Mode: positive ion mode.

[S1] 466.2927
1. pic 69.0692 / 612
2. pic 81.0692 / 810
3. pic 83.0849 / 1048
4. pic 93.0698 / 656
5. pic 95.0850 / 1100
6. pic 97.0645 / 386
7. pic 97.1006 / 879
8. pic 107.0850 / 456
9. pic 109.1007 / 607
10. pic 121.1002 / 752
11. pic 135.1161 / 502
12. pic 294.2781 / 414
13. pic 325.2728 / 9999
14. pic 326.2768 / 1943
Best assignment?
lysophosphatidylethanolamine; LPE 17:1; C22H44NO7P; [M+H]+. Double-bond position and branching are not determined. tR 11.2 min.
Annotated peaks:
69.0692: C5H9+
81.0692: C6H9+
83.0849: C6H11+
93.0698: C7H9+
95.0850: C7H11+
97.1006: C7H13+
107.0850: C8H11+
109.1007: C8H13+
121.1002: C9H13+
135.1161: C10H15+
294.2781: C19H36NO+ (C3H9O6P lost)
325.2728: C20H37O3+ (C2H8NO4P lost)

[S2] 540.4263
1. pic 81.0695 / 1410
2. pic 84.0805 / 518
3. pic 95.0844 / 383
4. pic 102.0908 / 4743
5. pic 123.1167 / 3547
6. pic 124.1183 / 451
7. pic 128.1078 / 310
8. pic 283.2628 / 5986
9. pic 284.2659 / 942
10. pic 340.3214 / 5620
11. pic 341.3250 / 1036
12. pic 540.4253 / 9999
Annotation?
Likely formula C31H57NO6 ([M+H]+, ion C31H58NO6+). Confidence 0.95. tR 14.4 min.
Ranked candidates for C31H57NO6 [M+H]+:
CCCCCCCCCCCCCCCC(=O)OCCN1C(C)(C)CC(OC(=O)CCC(=O)O)CC1(C)C (in silico) 23%
none of these 77%
Annotated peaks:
81.0695: C6H9+
84.0805: C5H10N+
95.0844: C7H11+
102.0908: C5H12NO+
123.1167: C9H15+
283.2628: C18H35O2+
340.3214: C21H42NO2+
540.4253: precursor

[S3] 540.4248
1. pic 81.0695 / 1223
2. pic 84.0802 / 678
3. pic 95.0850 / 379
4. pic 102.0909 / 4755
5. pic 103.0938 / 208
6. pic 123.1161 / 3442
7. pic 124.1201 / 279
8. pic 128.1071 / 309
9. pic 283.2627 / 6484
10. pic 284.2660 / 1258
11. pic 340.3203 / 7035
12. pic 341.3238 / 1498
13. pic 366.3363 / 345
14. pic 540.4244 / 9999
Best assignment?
Likely formula C31H57NO6 ([M+H]+, ion C31H58NO6+). Likely class: Fatty Acyls. Confidence 0.95. tR 14.2 min.
Ranked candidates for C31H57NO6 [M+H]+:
CCCCCCCCCCCCCCCC(=O)OCCN1C(C)(C)CC(OC(=O)CCC(=O)O)CC1(C)C (in silico) 23%
none of these 77%
Annotated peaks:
81.0695: C6H9+
84.0802: C5H10N+
95.0850: C7H11+
102.0909: C5H12NO+
123.1161: C9H15+
128.1071: C7H14NO+
283.2627: C18H35O2+
340.3203: C21H42NO2+
366.3363: C23H44NO2+ (C8H14O4 lost)
540.4244: precursor

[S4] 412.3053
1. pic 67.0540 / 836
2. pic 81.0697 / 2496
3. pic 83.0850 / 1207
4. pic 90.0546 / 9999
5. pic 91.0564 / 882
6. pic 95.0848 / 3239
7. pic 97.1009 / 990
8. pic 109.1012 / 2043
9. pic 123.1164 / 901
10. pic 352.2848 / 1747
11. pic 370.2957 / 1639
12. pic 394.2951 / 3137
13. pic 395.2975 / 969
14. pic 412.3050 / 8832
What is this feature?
Composition C23H42NO5+; not identified further. Likely class: Carboxylic acids and derivatives. Confidence 0.99. tR 12.4 min.
Annotated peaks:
67.0540: C5H7+
81.0697: C6H9+
83.0850: C6H11+
90.0546: C3H8NO2+
95.0848: C7H11+
97.1009: C7H13+
109.1012: C8H13+
123.1164: C9H15+
352.2848: C21H38NO3+ (C2H4O2 lost)
370.2957: C21H40NO4+ (C2H2O lost)
394.2951: C23H40NO4+ (H2O lost)
412.3050: precursor

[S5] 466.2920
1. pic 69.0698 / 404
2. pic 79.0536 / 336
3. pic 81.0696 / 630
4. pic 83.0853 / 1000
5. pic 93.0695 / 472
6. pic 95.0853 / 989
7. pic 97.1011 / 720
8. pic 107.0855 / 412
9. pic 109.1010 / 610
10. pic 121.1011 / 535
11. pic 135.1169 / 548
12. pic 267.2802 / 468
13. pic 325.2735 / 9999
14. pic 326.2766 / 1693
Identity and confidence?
lysophosphatidylethanolamine; LPE 17:1; C22H44NO7P; [M+H]+. The chain is known only by its carbons and double bonds. tR 11.2 min.
Annotated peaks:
69.0698: C5H9+
81.0696: C6H9+
83.0853: C6H11+
93.0695: C7H9+
95.0853: C7H11+
97.1011: C7H13+
107.0855: C8H11+
109.1010: C8H13+
121.1011: C9H13+
135.1169: C10H15+
325.2735: C20H37O3+ (C2H8NO4P lost)

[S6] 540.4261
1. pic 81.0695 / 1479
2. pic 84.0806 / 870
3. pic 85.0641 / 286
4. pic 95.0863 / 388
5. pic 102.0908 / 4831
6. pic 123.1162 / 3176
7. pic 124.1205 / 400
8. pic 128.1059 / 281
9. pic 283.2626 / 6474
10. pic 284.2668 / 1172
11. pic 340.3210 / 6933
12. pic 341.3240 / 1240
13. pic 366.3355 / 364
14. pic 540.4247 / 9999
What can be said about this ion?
Likely formula C31H57NO6 ([M+H]+, ion C31H58NO6+). Likely class: Fatty Acyls. Confidence 0.95. tR 14.4 min.
Ranked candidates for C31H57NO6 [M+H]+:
CCCCCCCCCCCCCCCC(=O)OCCN1C(C)(C)CC(OC(=O)CCC(=O)O)CC1(C)C (in silico) 23%
none of these 77%
Annotated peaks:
81.0695: C6H9+
84.0806: C5H10N+
85.0641: C5H9O+
102.0908: C5H12NO+
123.1162: C9H15+
128.1059: C7H14NO+
283.2626: C18H35O2+
340.3210: C21H42NO2+
366.3355: C23H44NO2+ (C8H14O4 lost)
540.4247: precursor

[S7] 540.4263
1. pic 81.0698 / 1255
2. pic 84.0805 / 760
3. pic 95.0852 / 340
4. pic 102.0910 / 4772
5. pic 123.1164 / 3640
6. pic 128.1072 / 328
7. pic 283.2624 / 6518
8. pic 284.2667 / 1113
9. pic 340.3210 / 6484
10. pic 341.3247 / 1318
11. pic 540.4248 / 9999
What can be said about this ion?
Likely formula C31H57NO6 ([M+H]+, ion C31H58NO6+). Likely class: Fatty Acyls. Confidence 0.95. tR 14.4 min.
Ranked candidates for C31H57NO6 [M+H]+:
CCCCCCCCCCCCCCCC(=O)OCCN1C(C)(C)CC(OC(=O)CCC(=O)O)CC1(C)C (in silico) 23%
none of these 77%
Annotated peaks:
81.0698: C6H9+
84.0805: C5H10N+
95.0852: C7H11+
102.0910: C5H12NO+
123.1164: C9H15+
128.1072: C7H14NO+
283.2624: C18H35O2+
340.3210: C21H42NO2+
540.4248: precursor

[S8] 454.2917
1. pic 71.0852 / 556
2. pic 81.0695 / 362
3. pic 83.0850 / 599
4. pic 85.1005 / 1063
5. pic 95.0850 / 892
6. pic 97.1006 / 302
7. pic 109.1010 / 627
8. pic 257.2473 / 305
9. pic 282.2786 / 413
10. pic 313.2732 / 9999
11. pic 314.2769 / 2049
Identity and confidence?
lysophosphatidylethanolamine; LPE 16:0; C21H44NO7P; [M+H]+. tR 11.4 min.
Annotated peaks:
71.0852: C5H11+
83.0850: C6H11+
85.1005: C6H13+
95.0850: C7H11+
109.1010: C8H13+
282.2786: C18H36NO+ (C3H9O6P lost)
313.2732: C19H37O3+ (C2H8NO4P lost)

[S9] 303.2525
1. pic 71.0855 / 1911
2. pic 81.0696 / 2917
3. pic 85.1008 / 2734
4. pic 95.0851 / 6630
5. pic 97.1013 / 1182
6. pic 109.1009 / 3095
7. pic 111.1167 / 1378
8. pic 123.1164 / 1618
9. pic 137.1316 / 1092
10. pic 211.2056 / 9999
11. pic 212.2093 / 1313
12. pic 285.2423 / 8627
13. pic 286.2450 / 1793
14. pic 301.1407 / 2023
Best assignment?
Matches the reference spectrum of MG 14:0: C17H34O4, ion [M+H]+. Class: monoacylglycerol. tR 13.1 min.
Annotated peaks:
71.0855: C5H11+
81.0696: C6H9+
85.1008: C6H13+
95.0851: C7H11+
97.1013: C7H13+
109.1009: C8H13+ (C9H22O4 lost)
111.1167: C8H15+ (C9H20O4 lost)
123.1164: C9H15+ (C8H20O4 lost)
137.1316: C10H17+ (C7H18O4 lost)
211.2056: C14H27O+ (C3H8O3 lost)
285.2423: C17H33O3+ (H2O lost)

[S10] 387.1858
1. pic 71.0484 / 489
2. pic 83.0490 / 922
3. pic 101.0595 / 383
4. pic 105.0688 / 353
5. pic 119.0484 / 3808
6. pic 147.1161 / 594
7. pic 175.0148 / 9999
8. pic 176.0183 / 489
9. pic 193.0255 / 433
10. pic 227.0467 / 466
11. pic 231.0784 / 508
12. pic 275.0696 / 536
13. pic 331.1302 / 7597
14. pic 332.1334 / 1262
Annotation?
No confident match or formula. tR 9.9 min.

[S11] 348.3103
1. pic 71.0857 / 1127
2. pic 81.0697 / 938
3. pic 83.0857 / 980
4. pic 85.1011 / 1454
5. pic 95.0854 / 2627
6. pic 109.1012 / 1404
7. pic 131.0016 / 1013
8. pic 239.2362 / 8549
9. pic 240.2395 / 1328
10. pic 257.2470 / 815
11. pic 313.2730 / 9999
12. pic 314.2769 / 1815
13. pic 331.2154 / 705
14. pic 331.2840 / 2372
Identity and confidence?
C19H38O4, seen as [M+NH4]+: MG 16:0. Belongs to monoacylglycerol. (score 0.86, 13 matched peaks). tR 14.7 min.
Annotated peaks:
71.0857: C5H11+
81.0697: C6H9+
83.0857: C6H11+
85.1011: C6H13+
95.0854: C7H11+
109.1012: C8H13+
239.2362: C16H31O+ (C3H11NO3 lost)
257.2470: C16H33O2+ (C3H9NO2 lost)
313.2730: C19H37O3+ (H2O + NH3 lost)
331.2840: C19H39O4+ (NH3 lost)

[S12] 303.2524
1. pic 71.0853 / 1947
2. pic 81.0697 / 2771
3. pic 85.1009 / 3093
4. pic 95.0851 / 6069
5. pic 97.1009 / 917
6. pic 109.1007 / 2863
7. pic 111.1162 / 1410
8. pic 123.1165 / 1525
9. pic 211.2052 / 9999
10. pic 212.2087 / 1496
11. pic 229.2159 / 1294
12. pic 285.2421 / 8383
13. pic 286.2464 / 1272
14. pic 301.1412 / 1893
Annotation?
C17H34O4, [M+H]+: MG 14:0 or an isomer (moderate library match). The spectrum gives chain length, not branching or attachment site. Class: monoacylglycerol. tR 13.0 min.
Annotated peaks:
71.0853: C5H11+
81.0697: C6H9+
85.1009: C6H13+
95.0851: C7H11+
97.1009: C7H13+
109.1007: C8H13+ (C9H22O4 lost)
111.1162: C8H15+ (C9H20O4 lost)
123.1165: C9H15+ (C8H20O4 lost)
211.2052: C14H27O+ (C3H8O3 lost)
229.2159: C14H29O2+ (C3H6O2 lost)
285.2421: C17H33O3+ (H2O lost)

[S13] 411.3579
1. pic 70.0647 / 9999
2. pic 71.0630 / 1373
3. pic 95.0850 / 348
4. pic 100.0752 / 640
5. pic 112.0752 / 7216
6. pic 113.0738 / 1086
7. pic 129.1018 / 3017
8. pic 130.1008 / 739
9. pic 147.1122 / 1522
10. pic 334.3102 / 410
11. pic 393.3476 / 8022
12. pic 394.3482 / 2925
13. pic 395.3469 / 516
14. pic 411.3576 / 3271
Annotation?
Likely formula C24H46N2O3 ([M+H]+, ion C24H47N2O3+). Confidence 0.72. tR 13.2 min.
Annotated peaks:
70.0647: C4H8N+
100.0752: C5H10NO+
112.0752: C6H10NO+
129.1018: C6H13N2O+
147.1122: C6H15N2O2+
334.3102: C22H40NO+ (C2H7NO2 lost)
393.3476: C24H45N2O2+ (H2O lost)
411.3576: precursor

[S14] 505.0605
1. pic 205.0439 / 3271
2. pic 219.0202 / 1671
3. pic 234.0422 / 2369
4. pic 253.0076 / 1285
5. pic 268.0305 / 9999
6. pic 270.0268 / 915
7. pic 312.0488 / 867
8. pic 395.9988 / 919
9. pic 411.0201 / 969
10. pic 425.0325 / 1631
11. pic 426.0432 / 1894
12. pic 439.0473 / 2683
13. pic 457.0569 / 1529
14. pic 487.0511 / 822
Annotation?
Not annotated. tR 10.7 min.

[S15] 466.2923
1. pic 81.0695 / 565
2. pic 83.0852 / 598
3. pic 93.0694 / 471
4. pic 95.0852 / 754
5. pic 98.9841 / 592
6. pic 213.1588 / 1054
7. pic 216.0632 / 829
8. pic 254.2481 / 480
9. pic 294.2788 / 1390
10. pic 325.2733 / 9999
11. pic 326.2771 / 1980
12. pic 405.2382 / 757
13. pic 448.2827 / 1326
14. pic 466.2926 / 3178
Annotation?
Lipid: LPE 17:1 (C22H44NO7P, [M+H]+). tR 11.5 min.
Annotated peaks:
81.0695: C6H9+
83.0852: C6H11+
93.0694: C7H9+
95.0852: C7H11+
98.9841: H4O4P+
216.0632: C5H15NO6P+
254.2481: C16H32NO+
294.2788: C19H36NO+ (C3H9O6P lost)
325.2733: C20H37O3+ (C2H8NO4P lost)
405.2382: C20H38O6P+ (C2H7NO lost)
448.2827: C22H43NO6P+ (H2O lost)
466.2926: precursor

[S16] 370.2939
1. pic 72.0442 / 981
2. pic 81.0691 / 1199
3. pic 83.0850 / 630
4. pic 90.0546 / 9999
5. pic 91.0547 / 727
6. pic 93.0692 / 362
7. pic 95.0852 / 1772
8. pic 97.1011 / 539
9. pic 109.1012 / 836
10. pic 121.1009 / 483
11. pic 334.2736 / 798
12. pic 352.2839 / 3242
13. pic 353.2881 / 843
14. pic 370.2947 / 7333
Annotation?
Composition C21H40NO4+; not identified further. Confidence 1.00. tR 10.6 min.
Annotated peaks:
72.0442: C3H6NO+
81.0691: C6H9+
83.0850: C6H11+
90.0546: C3H8NO2+
91.0547: C7H7+
95.0852: C7H11+
97.1011: C7H13+
109.1012: C8H13+
121.1009: C9H13+
334.2736: C21H36NO2+ (2 H2O lost)
352.2839: C21H38NO3+ (H2O lost)
370.2947: precursor

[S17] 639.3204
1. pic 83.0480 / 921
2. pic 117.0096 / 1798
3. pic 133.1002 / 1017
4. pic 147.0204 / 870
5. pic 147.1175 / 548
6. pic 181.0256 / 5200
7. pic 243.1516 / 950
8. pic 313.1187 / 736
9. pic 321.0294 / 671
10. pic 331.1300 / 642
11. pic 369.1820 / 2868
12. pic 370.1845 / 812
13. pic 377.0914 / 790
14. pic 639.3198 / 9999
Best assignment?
No confident match or formula. tR 14.4 min.

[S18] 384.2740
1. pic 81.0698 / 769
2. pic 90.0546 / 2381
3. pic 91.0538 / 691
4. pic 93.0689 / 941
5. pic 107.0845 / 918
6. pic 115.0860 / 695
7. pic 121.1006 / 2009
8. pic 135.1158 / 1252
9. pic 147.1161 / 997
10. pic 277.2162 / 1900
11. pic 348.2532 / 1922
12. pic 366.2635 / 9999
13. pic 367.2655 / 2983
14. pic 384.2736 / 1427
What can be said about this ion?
Likely formula C21H37NO5 ([M+H]+, ion C21H38NO5+). Confidence 0.90. tR 10.3 min.
Annotated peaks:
81.0698: C6H9+
90.0546: C3H8NO2+
91.0538: C7H7+
93.0689: C7H9+
107.0845: C8H11+
121.1006: C9H13+
135.1158: C10H15+
147.1161: C11H15+
277.2162: C18H29O2+ (C3H9NO3 lost)
348.2532: C21H34NO3+ (2 H2O lost)
366.2635: C21H36NO4+ (H2O lost)
384.2736: precursor

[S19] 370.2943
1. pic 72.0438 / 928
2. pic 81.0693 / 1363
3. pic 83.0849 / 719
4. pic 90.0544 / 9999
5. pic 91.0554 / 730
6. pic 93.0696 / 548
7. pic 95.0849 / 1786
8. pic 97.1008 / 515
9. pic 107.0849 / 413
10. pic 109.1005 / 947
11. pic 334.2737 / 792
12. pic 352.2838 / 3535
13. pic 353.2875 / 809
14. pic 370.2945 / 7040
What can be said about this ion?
Composition C21H40NO4+; not identified further. Confidence 1.00. tR 10.6 min.
Annotated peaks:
72.0438: C3H6NO+
81.0693: C6H9+
83.0849: C6H11+
90.0544: C3H8NO2+
93.0696: C7H9+
95.0849: C7H11+
97.1008: C7H13+
107.0849: C8H11+
109.1005: C8H13+
334.2737: C21H36NO2+ (2 H2O lost)
352.2838: C21H38NO3+ (H2O lost)
370.2945: precursor

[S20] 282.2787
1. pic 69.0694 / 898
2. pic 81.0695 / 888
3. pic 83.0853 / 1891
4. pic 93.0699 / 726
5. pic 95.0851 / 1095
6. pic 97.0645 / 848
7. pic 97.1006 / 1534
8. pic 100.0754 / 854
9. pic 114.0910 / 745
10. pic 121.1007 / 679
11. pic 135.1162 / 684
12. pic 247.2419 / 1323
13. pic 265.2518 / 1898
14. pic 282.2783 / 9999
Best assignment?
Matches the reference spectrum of FA 18:1 amide: C18H35NO, ion [M+H]+. Double-bond position and branching are not determined. Compound class: fatty acid amide. tR 14.8 min.
Annotated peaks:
81.0695: C6H9+
83.0853: C6H11+ (C12H25NO lost)
93.0699: C7H9+ (C11H27NO lost)
95.0851: C7H11+ (C11H25NO lost)
97.0645: C6H9O+ (C12H27N lost)
97.1006: C7H13+ (C11H23NO lost)
100.0754: C5H10NO+ (C13H26 lost)
114.0910: C6H12NO+ (C12H24 lost)
121.1007: C9H13+ (C9H23NO lost)
135.1162: C10H15+ (C8H21NO lost)
247.2419: C18H31+ (H2O + NH3 lost)
265.2518: C18H33O+ (NH3 lost)
282.2783: precursor

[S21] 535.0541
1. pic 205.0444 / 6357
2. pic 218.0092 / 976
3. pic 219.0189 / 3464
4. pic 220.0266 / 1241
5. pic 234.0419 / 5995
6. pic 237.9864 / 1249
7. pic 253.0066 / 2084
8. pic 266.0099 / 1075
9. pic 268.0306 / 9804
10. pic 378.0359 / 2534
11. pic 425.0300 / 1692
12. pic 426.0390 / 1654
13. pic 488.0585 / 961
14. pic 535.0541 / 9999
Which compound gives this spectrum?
No confident match or formula. tR 13.5 min.

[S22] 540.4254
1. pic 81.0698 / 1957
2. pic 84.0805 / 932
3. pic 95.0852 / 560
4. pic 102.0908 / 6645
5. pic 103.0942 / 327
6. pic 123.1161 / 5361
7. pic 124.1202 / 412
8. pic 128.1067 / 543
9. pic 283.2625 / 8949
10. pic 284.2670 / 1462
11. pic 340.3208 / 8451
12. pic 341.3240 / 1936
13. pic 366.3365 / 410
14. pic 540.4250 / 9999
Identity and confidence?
Likely formula C31H57NO6 ([M+H]+, ion C31H58NO6+). Likely class: Fatty Acyls. Confidence 0.95. tR 15.0 min.
Ranked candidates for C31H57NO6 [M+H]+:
CCCCCCCCCCCCCCCC(=O)OCCN1C(C)(C)CC(OC(=O)CCC(=O)O)CC1(C)C (in silico) 23%
none of these 77%
Annotated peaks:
81.0698: C6H9+
84.0805: C5H10N+
95.0852: C7H11+
102.0908: C5H12NO+
123.1161: C9H15+
128.1067: C7H14NO+
283.2625: C18H35O2+
340.3208: C21H42NO2+
366.3365: C23H44NO2+ (C8H14O4 lost)
540.4250: precursor

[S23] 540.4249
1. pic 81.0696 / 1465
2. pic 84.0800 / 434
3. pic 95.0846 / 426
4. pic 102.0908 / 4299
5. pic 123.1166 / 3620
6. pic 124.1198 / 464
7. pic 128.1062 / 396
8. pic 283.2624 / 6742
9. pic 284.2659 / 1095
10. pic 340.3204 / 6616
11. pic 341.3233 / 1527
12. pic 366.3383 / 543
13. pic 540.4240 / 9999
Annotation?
Likely formula C31H57NO6 ([M+H]+, ion C31H58NO6+). Likely class: Fatty Acyls. Confidence 0.95. tR 14.2 min.
Ranked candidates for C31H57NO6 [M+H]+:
CCCCCCCCCCCCCCCC(=O)OCCN1C(C)(C)CC(OC(=O)CCC(=O)O)CC1(C)C (in silico) 23%
none of these 77%
Annotated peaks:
81.0696: C6H9+
84.0800: C5H10N+
95.0846: C7H11+
102.0908: C5H12NO+
123.1166: C9H15+
128.1062: C7H14NO+
283.2624: C18H35O2+
340.3204: C21H42NO2+
540.4240: precursor

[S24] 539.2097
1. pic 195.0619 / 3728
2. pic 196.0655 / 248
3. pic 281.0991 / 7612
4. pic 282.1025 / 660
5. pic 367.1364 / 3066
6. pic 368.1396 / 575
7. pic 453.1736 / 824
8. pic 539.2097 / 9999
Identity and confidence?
Composition C24H36NaO12+; not identified further. Confidence 1.00. tR 10.3 min.
Annotated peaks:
195.0619: C8H12NaO4+
281.0991: C12H18NaO6+
539.2097: precursor

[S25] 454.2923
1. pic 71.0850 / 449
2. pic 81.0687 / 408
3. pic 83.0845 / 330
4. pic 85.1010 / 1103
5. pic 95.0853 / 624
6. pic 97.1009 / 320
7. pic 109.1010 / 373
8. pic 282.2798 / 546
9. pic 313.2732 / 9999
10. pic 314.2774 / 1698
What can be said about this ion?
Level 3: LPE 16:0 | C21H44NO7P | [M+H]+. The spectrum gives chain length, not branching or attachment site. tR 11.4 min.
Annotated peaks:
71.0850: C5H11+
81.0687: C6H9+
85.1010: C6H13+
95.0853: C7H11+
282.2798: C18H36NO+ (C3H9O6P lost)
313.2732: C19H37O3+ (C2H8NO4P lost)

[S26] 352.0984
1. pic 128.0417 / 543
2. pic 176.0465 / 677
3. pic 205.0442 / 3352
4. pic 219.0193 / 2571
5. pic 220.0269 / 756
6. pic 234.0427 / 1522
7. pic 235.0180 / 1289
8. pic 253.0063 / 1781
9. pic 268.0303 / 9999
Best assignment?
Unassigned. tR 10.0 min.

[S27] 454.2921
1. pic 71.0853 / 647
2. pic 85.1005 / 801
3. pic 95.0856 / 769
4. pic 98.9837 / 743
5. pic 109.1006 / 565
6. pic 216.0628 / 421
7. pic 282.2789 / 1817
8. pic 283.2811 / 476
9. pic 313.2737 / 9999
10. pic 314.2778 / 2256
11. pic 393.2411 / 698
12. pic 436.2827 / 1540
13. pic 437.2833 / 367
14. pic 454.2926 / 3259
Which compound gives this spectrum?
Fragments are those of a lysophosphatidylethanolamine. Mass fits LPE 16:0, C21H44NO7P, as [M+H]+. tR 11.6 min.
Annotated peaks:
71.0853: C5H11+
85.1005: C6H13+
95.0856: C7H11+
98.9837: H4O4P+
109.1006: C8H13+
216.0628: C5H15NO6P+
282.2789: C18H36NO+ (C3H9O6P lost)
313.2737: C19H37O3+ (C2H8NO4P lost)
393.2411: C19H38O6P+ (C2H7NO lost)
436.2827: C21H43NO6P+ (H2O lost)
454.2926: precursor

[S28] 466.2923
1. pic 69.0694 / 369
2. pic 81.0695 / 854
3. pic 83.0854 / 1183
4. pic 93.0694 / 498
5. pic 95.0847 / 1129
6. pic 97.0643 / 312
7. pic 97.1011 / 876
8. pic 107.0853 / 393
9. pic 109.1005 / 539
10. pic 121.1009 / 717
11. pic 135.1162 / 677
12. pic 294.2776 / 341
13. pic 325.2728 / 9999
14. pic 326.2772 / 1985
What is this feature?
Fragments are those of a lysophosphatidylethanolamine. Mass fits LPE 17:1, C22H44NO7P, as [M+H]+. Double-bond position and branching are not determined. tR 11.2 min.
Annotated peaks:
81.0695: C6H9+
83.0854: C6H11+
93.0694: C7H9+
95.0847: C7H11+
97.1011: C7H13+
109.1005: C8H13+
121.1009: C9H13+
135.1162: C10H15+
325.2728: C20H37O3+ (C2H8NO4P lost)

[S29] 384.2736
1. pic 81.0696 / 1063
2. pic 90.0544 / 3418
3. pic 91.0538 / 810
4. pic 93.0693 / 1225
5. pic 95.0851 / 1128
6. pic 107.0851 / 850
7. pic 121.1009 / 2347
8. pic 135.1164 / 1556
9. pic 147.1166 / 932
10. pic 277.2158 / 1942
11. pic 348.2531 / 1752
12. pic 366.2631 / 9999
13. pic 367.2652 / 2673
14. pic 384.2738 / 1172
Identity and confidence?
Likely formula C21H37NO5 ([M+H]+, ion C21H38NO5+). Confidence 0.91. tR 10.4 min.
Annotated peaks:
81.0696: C6H9+
90.0544: C3H8NO2+
91.0538: C7H7+
93.0693: C7H9+
95.0851: C7H11+
107.0851: C8H11+
121.1009: C9H13+
135.1164: C10H15+
147.1166: C11H15+
277.2158: C18H29O2+ (C3H9NO3 lost)
348.2531: C21H34NO3+ (2 H2O lost)
366.2631: C21H36NO4+ (H2O lost)
384.2738: precursor

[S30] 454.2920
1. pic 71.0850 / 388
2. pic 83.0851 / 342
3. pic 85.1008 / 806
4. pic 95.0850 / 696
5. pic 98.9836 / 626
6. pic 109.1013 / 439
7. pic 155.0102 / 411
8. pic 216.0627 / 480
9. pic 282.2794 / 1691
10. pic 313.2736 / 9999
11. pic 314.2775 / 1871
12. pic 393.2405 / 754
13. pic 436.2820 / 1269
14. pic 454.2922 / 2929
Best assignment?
[M+H]+ of LPE 16:0, C21H44NO7P (rule-based lipid annotation). tR 11.6 min.
Annotated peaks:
85.1008: C6H13+
95.0850: C7H11+
98.9836: H4O4P+
109.1013: C8H13+
155.0102: C3H8O5P+
216.0627: C5H15NO6P+
282.2794: C18H36NO+ (C3H9O6P lost)
313.2736: C19H37O3+ (C2H8NO4P lost)
393.2405: C19H38O6P+ (C2H7NO lost)
436.2820: C21H43NO6P+ (H2O lost)
454.2922: precursor

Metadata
Organism: Burkholderia cenocepacia
Mass spectrometer: impact II
Sample: medium: M9 minimal medium; extract: ethyl acetate; strain: J2315; genotype: wild type; method: positive mode, impact II
Dataset: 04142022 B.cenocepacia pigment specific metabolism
